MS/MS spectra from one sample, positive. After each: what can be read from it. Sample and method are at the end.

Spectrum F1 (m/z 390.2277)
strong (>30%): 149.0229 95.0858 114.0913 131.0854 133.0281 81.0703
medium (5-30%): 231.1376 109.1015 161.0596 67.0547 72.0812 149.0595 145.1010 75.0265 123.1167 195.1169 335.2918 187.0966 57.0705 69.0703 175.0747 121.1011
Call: Composition C22H32NO5+; not identified further. Class: Naphthofurans. (p = 1.00). Elutes at 546 s.
Annotated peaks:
- 57.0705 C4H9+
- 67.0547 C5H7+
- 69.0703 C5H9+
- 72.0812 C4H10N+
- 81.0703 C6H9+
- 95.0858 C7H11+
- 109.1015 C8H13+
- 114.0913 C6H12NO+
- 121.1011 C9H13+
- 123.1167 C9H15+
- 131.0854 C10H11+
- 133.0281 C8H5O2+
- 145.1010 C11H13+
- 149.0229 C8H5O3+
- 149.0595 C9H9O2+
- 161.0596 C10H9O2+
- 175.0747 C11H11O2+
- 187.0966 C9H15O4+
- 195.1169 C15H15+
- 231.1376 C15H19O2+

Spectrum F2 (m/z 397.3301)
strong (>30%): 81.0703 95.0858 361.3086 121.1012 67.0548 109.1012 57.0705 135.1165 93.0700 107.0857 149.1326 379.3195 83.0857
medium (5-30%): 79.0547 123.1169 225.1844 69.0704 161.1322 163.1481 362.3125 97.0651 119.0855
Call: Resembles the [M+H]+ spectrum of FA 20:2 (m/z 309.2788); the precursor differs by +C4H8O2. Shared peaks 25, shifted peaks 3. So [M+H]+ of C24H44O4. The scaffold is a hypothesis. Elutes at 548 s.
Annotated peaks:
- 67.0548 C5H7+
- 79.0547 C6H7+
- 81.0703 C6H9+
- 83.0857 C6H11+
- 93.0700 C7H9+
- 95.0858 C7H11+
- 97.0651 C6H9O+
- 107.0857 C8H11+
- 109.1012 C8H13+
- 119.0855 C9H11+
- 121.1012 C9H13+
- 123.1169 C9H15+
- 135.1165 C10H15+
- 149.1326 C11H17+
- 161.1322 C12H17+
- 163.1481 C12H19+
- 225.1844 C14H25O2+
- 361.3086 C24H41O2+
- 379.3195 C24H43O3+

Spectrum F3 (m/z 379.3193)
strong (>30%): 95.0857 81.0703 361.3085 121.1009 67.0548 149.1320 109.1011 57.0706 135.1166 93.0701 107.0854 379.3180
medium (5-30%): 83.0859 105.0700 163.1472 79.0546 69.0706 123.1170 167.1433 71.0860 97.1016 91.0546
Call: Level 3: related to FA 18:3;O, with +C6H12 (+84.0939 Da). (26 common, 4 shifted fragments) Ion C24H43O3+, neutral C24H42O3. The scaffold is a hypothesis. Possibly an in-source product of F2. Elutes at 549 s.
Annotated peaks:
- 57.0706 C4H9+
- 67.0548 C5H7+
- 69.0706 C5H9+
- 71.0860 C5H11+
- 79.0546 C6H7+
- 81.0703 C6H9+
- 83.0859 C6H11+
- 91.0546 C7H7+
- 93.0701 C7H9+
- 95.0857 C7H11+
- 97.1016 C7H13+
- 105.0700 C8H9+
- 107.0854 C8H11+
- 109.1011 C8H13+
- 121.1009 C9H13+
- 123.1170 C9H15+
- 135.1166 C10H15+
- 149.1320 C11H17+
- 163.1472 C12H19+
- 167.1433 C11H19O+
- 361.3085 C24H41O2+
- 379.3180 precursor

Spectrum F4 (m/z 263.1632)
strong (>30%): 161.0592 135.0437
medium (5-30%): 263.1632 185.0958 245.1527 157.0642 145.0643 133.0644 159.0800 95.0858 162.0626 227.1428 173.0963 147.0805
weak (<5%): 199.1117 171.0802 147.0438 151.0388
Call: Composition C16H23O3+; not identified further. (p = 1.00). Elutes at 550 s.
Annotated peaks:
- 95.0858 C7H11+
- 133.0644 C9H9O+
- 135.0437 C8H7O2+
- 145.0643 C10H9O+
- 147.0805 C10H11O+
- 159.0800 C11H11O+
- 161.0592 C10H9O2+
- 173.0963 C12H13O+
- 185.0958 C13H13O+
- 199.1117 C14H15O+
- 227.1428 C16H19O+
- 245.1527 C16H21O2+
- 263.1632 precursor

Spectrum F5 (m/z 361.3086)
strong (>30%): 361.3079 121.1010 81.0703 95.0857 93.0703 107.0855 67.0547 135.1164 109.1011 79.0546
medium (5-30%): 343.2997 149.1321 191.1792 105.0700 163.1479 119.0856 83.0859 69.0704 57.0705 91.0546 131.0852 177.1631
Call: Composition C24H41O2+; not identified further. (p = 1.00). Elutes at 550 s.
Annotated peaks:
- 57.0705 C4H9+
- 67.0547 C5H7+
- 69.0704 C5H9+
- 79.0546 C6H7+
- 81.0703 C6H9+
- 83.0859 C6H11+
- 91.0546 C7H7+
- 93.0703 C7H9+
- 95.0857 C7H11+
- 105.0700 C8H9+
- 107.0855 C8H11+
- 109.1011 C8H13+
- 119.0856 C9H11+
- 121.1010 C9H13+
- 131.0852 C10H11+
- 135.1164 C10H15+
- 149.1321 C11H17+
- 163.1479 C12H19+
- 177.1631 C13H21+
- 191.1792 C14H23+
- 343.2997 C24H39O+
- 361.3079 precursor

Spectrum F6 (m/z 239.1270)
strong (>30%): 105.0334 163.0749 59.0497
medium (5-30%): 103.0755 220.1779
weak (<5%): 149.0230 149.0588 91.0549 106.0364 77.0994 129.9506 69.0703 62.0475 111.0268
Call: Likely formula C13H18O4 ([M+H]+, ion C13H19O4+). (p = 0.98). Elutes at 552 s.
Structure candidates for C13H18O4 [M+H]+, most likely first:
- 2-[2-(2-methoxyethoxy)ethoxy]-1-phenylethanone, COCCOCCOCC(=O)c1ccccc1: 0.14
- 1-(2-hydroxypropoxy)propan-2-yl benzoate, CC(O)COCC(C)OC(=O)c1ccccc1: 0.09
- something else: 0.77
Annotated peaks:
- 59.0497 C3H7O+
- 91.0549 C7H7+
- 103.0755 C5H11O2+
- 105.0334 C7H5O+
- 149.0588 C9H9O2+
- 163.0749 C10H11O2+

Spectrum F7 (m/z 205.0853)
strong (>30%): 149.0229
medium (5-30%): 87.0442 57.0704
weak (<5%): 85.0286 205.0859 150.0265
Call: Composition C12H13O3+; not identified further. (p = 1.00). Elutes at 552 s.
Annotated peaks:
- 57.0704 C4H9+
- 87.0442 C4H7O2+
- 149.0229 C8H5O3+
- 205.0859 precursor

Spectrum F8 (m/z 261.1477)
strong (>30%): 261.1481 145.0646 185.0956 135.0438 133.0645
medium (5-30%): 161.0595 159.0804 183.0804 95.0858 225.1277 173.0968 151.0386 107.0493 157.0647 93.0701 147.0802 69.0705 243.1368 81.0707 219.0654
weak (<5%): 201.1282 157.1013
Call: Composition C16H21O3+; not identified further. (p = 1.00). Elutes at 554 s.
Annotated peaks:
- 69.0705 C5H9+
- 81.0707 C6H9+
- 93.0701 C7H9+
- 95.0858 C7H11+
- 107.0493 C7H7O+
- 133.0645 C9H9O+
- 135.0438 C8H7O2+
- 145.0646 C10H9O+
- 147.0802 C10H11O+
- 151.0386 C8H7O3+
- 157.0647 C11H9O+
- 157.1013 C12H13+
- 159.0804 C11H11O+
- 161.0595 C10H9O2+
- 173.0968 C12H13O+
- 183.0804 C13H11O+
- 185.0956 C13H13O+
- 201.1282 C14H17O+
- 225.1277 C16H17O+
- 243.1368 C16H19O2+
- 261.1481 precursor

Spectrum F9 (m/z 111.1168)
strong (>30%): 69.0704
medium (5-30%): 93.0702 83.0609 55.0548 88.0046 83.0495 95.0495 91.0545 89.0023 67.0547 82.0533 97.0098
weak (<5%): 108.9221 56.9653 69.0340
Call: Composition C8H15+; not identified further. May be an in-source fragment. (p = 1.00). Elutes at 554 s.
Annotated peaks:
- 55.0548 C4H7+
- 67.0547 C5H7+
- 69.0704 C5H9+

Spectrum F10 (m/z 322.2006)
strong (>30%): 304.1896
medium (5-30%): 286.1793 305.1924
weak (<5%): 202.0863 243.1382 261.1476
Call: Likely formula C18H27NO4 ([M+H]+, ion C18H28NO4+). (p = 0.90). Elutes at 555 s.
Annotated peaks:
- 243.1382 C16H19O2+
- 286.1793 C18H24NO2+
- 304.1896 C18H26NO3+

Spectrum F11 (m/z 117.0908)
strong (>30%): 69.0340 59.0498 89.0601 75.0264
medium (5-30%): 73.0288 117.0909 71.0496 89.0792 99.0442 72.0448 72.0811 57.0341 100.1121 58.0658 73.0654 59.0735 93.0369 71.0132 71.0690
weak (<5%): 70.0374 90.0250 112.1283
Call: Composition C6H13O2+; not identified further. (p = 0.97). Elutes at 555 s.
Annotated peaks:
- 57.0341 C3H5O+
- 59.0498 C3H7O+
- 69.0340 C4H5O+
- 71.0496 C4H7O+
- 73.0288 C3H5O2+
- 73.0654 C4H9O+
- 89.0601 C4H9O2+
- 117.0909 precursor

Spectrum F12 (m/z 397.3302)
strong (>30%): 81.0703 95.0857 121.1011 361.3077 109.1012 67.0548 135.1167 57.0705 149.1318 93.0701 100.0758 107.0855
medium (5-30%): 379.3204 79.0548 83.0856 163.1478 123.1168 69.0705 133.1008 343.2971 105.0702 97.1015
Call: Composition C24H45O4+; not identified further. (p = 0.97). Elutes at 559 s.
Annotated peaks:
- 57.0705 C4H9+
- 67.0548 C5H7+
- 69.0705 C5H9+
- 79.0548 C6H7+
- 81.0703 C6H9+
- 83.0856 C6H11+
- 93.0701 C7H9+
- 95.0857 C7H11+
- 97.1015 C7H13+
- 105.0702 C8H9+
- 107.0855 C8H11+
- 109.1012 C8H13+
- 121.1011 C9H13+
- 123.1168 C9H15+
- 133.1008 C10H13+
- 135.1167 C10H15+
- 149.1318 C11H17+
- 163.1478 C12H19+
- 379.3204 C24H43O3+

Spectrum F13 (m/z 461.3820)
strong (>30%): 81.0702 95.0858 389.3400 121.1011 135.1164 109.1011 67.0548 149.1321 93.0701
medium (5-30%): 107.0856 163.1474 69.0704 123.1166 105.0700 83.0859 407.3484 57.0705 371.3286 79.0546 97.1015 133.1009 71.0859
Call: Likely formula C26H52O6 ([M+H]+, ion C26H53O6+). (p = 0.95). Elutes at 560 s.
Structure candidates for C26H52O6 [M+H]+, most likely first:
- CCCCCCCCCC(O)C(O)CCC(O)C(O)CCCCCCCCCCC(=O)O (in silico): 0.09
- 2,16,17,21-tetrahydroxyhexacosanoic acid, CCCCCC(O)CCCC(O)C(O)CCCCCCCCCCCCCC(O)C(=O)O: 0.05
- something else: 0.86
Annotated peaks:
- 57.0705 C4H9+
- 67.0548 C5H7+
- 69.0704 C5H9+
- 71.0859 C5H11+
- 79.0546 C6H7+
- 81.0702 C6H9+
- 83.0859 C6H11+
- 93.0701 C7H9+
- 95.0858 C7H11+
- 97.1015 C7H13+
- 105.0700 C8H9+
- 107.0856 C8H11+
- 109.1011 C8H13+
- 121.1011 C9H13+
- 123.1166 C9H15+
- 133.1009 C10H13+
- 135.1164 C10H15+
- 149.1321 C11H17+
- 163.1474 C12H19+
- 371.3286 C26H43O+
- 389.3400 C26H45O2+

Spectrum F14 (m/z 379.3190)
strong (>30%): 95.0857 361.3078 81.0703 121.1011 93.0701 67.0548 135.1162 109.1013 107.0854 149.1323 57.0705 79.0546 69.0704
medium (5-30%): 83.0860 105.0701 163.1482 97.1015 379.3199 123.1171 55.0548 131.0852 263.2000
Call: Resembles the [M+H]+ spectrum of FA 20:2 (m/z 309.2788); the precursor differs by +C4H6O. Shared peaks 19, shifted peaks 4. Ion C24H43O3+, neutral C24H42O3. The link is tentative. Co-elutes with F12, which gives this ion as a fragment: possibly formed in the source. Elutes at 560 s.
Annotated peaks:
- 67.0548 C5H7+
- 79.0546 C6H7+
- 81.0703 C6H9+
- 83.0860 C6H11+
- 93.0701 C7H9+
- 95.0857 C7H11+
- 97.1015 C7H13+
- 105.0701 C8H9+
- 107.0854 C8H11+
- 109.1013 C8H13+
- 121.1011 C9H13+
- 123.1171 C9H15+
- 135.1162 C10H15+
- 149.1323 C11H17+
- 163.1482 C12H19+
- 361.3078 C24H41O2+
- 379.3199 precursor

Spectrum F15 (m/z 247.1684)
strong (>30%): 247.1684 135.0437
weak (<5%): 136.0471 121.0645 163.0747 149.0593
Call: Composition C16H23O2+; not identified further. (p = 0.99). Elutes at 561 s.
Annotated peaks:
- 121.0645 C8H9O+
- 135.0437 C8H7O2+
- 247.1684 precursor

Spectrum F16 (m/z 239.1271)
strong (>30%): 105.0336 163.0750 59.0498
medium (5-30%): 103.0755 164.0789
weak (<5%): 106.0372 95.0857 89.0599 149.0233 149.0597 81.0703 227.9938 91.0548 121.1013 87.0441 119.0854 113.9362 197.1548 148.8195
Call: Likely formula C13H18O4 ([M+H]+, ion C13H19O4+). (p = 0.99). Elutes at 563 s.
Structure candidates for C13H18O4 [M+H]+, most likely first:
- 2-[2-(2-methoxyethoxy)ethoxy]-1-phenylethanone, COCCOCCOCC(=O)c1ccccc1: 0.14
- 1-(2-hydroxypropoxy)propan-2-yl benzoate, CC(O)COCC(C)OC(=O)c1ccccc1: 0.09
- something else: 0.77
Annotated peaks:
- 59.0498 C3H7O+
- 103.0755 C5H11O2+
- 105.0336 C7H5O+
- 163.0750 C10H11O2+

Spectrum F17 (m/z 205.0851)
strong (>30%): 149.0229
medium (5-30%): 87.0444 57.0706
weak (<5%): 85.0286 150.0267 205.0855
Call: Composition C12H13O3+; not identified further. (p = 1.00). Elutes at 563 s.
Annotated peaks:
- 57.0706 C4H9+
- 87.0444 C4H7O2+
- 149.0229 C8H5O3+
- 205.0855 precursor

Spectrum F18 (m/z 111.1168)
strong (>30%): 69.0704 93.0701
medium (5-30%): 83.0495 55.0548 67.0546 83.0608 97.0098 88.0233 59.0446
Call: Composition C8H15+; not identified further. May be an in-source fragment. (p = 1.00). Elutes at 565 s.
Annotated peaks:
- 55.0548 C4H7+
- 67.0546 C5H7+
- 69.0704 C5H9+

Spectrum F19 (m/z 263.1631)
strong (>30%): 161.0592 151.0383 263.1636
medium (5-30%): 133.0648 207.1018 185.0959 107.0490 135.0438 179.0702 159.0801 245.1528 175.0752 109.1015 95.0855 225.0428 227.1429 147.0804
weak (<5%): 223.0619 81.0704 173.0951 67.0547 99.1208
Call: Composition C16H23O3+; not identified further. (p = 0.99). Elutes at 565 s.
Structure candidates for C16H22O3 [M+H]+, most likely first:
- paecilocin A, CCCCCCCCC1OC(=O)c2c(O)cccc21: 0.14
- CCCCCCCC1Cc2cccc(O)c2C(=O)O1 (in silico): 0.04
- 4-hydroxy-3-octyl-3H-2-benzofuran-1-one, CCCCCCCCC1OC(=O)c2cccc(O)c21: 0.04
- CCC=CCCCCCc1cccc(O)c1C(=O)O (in silico): 0.03
- something else: 0.75
Annotated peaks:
- 67.0547 C5H7+
- 81.0704 C6H9+
- 95.0855 C7H11+
- 107.0490 C7H7O+
- 109.1015 C8H13+
- 133.0648 C9H9O+
- 135.0438 C8H7O2+
- 147.0804 C10H11O+
- 151.0383 C8H7O3+
- 159.0801 C11H11O+
- 161.0592 C10H9O2+
- 173.0951 C12H13O+
- 175.0752 C11H11O2+
- 179.0702 C10H11O3+
- 185.0959 C13H13O+
- 207.1018 C12H15O3+
- 227.1429 C16H19O+
- 245.1528 C16H21O2+
- 263.1636 precursor

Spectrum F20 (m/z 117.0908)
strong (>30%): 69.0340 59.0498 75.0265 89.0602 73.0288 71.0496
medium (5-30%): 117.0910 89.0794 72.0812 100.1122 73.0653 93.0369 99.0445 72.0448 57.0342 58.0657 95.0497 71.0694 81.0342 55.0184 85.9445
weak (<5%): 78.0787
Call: Composition C6H13O2+; not identified further. (p = 0.97). Elutes at 566 s.
Annotated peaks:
- 55.0184 C3H3O+
- 57.0342 C3H5O+
- 59.0498 C3H7O+
- 69.0340 C4H5O+
- 71.0496 C4H7O+
- 73.0288 C3H5O2+
- 73.0653 C4H9O+
- 89.0602 C4H9O2+
- 117.0910 precursor

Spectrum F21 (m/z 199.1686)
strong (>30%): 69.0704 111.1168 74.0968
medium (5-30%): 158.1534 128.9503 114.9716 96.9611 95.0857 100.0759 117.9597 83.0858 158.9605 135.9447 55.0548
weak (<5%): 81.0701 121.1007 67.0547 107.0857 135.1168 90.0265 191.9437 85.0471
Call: Likely formula C12H22O2 ([M+H]+, ion C12H23O2+). (p = 0.94). Elutes at 567 s.
Annotated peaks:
- 55.0548 C4H7+
- 67.0547 C5H7+
- 69.0704 C5H9+
- 81.0701 C6H9+
- 83.0858 C6H11+
- 95.0857 C7H11+
- 107.0857 C8H11+
- 111.1168 C8H15+
- 121.1007 C9H13+

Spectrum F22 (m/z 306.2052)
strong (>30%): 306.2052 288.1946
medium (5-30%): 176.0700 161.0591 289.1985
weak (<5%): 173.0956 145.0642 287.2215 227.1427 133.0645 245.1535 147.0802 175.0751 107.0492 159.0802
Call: Likely formula C18H27NO3 ([M+H]+, ion C18H28NO3+). (p = 0.85). Elutes at 567 s.
Annotated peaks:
- 133.0645 C9H9O+
- 145.0642 C10H9O+
- 161.0591 C10H9O2+
- 173.0956 C12H13O+
- 176.0700 C10H10NO2+
- 227.1427 C16H19O+
- 288.1946 C18H26NO2+
- 306.2052 precursor

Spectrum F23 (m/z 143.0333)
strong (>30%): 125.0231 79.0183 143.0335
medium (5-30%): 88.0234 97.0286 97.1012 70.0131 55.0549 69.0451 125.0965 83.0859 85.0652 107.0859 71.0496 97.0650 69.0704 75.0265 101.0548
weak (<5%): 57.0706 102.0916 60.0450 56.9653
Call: Likely formula C6H6O4 ([M+H]+, ion C6H7O4+). (p = 0.97). Elutes at 570 s.
Structure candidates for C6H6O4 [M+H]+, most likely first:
- 5-hydroxymethyl-2-furancarboxylic acid, O=C(O)c1ccc(CO)o1: 0.35
- something else: 0.65
Annotated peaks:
- 55.0549 C4H7+
- 71.0496 C4H7O+
- 79.0183 C5H3O+
- 97.0286 C5H5O2+
- 125.0231 C6H5O3+
- 143.0335 precursor

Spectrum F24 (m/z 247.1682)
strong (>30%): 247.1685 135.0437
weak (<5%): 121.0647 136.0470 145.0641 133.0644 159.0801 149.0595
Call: Composition C16H23O2+; not identified further. (p = 0.99). Elutes at 571 s.
Annotated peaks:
- 121.0647 C8H9O+
- 135.0437 C8H7O2+
- 145.0641 C10H9O+
- 247.1685 precursor

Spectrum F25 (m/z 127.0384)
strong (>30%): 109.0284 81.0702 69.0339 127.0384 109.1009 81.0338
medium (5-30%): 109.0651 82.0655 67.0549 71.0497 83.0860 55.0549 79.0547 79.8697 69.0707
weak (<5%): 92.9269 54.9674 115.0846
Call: Composition C6H7O3+; not identified further. (p = 0.98). Elutes at 572 s.
Annotated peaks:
- 55.0549 C4H7+
- 69.0339 C4H5O+
- 71.0497 C4H7O+
- 81.0338 C5H5O+
- 109.0284 C6H5O2+
- 127.0384 precursor

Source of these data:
Organisms in the study include: Bacteria, Fungi
MS platform: Q Exactive Plus
Sample: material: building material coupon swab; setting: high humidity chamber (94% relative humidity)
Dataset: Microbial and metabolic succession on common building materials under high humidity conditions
